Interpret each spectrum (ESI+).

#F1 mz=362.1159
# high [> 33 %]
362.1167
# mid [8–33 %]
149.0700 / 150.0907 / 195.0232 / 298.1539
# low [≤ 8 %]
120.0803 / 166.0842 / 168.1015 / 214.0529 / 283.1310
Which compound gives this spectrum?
C17H19N3O4S, seen as [M+H]+; assigned to Omeprazole sulfone, COc1ccc2nc(S(=O)(=O)Cc3ncc(C)c(OC)c3C)[nH]c2c1. Class: Benzimidazoles. RT 28 s.
Peak formulas, by exact mass: 120.0803 C8H10N+; 149.0700 C8H9N2O+ (piece *c1nc2ccc(OC)cc2[nH]1); 150.0907 C9H12NO+ (piece *Cc1ncc(C)c(OC)c1C); 168.1015 C9H14NO2+; 214.0529 C9H12NO3S+ (piece *S(=O)(=O)Cc1ncc(C)c(OC)c1C); 283.1310 C16H17N3O2+•; 298.1539 C17H20N3O2+ (O2S lost); 362.1167 C17H20N3O4S+ (precursor)
Chance of each structure for C17H19N3O4S [M+H]+: Omeprazole sulfone, COc1ccc2nc(S(=O)(=O)Cc3ncc(C)c(OC)c3C)[nH]c2c1 (0.93); not listed (0.07)

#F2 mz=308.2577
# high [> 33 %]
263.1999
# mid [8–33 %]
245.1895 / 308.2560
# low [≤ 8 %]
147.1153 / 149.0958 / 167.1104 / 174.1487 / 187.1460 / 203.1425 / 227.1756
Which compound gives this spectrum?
Ion formula C19H34NO2+; adduct and structure open. RT 48 s.
Peak formulas, by exact mass: 245.1895 C17H25O+ (C2H9NO lost); 263.1999 C17H27O2+ (C2H7N lost); 308.2560 C19H34NO2+ (precursor)

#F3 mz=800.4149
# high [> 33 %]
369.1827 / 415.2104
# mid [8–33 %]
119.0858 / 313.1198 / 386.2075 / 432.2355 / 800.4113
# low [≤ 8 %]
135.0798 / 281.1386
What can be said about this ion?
Not annotated. RT 53 s.

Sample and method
Sample origin: Homo sapiens
Material: serum
Treatment: before aromatase inhibitor therapy
Clinical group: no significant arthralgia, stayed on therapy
Method: positive mode
Time: baseline
Data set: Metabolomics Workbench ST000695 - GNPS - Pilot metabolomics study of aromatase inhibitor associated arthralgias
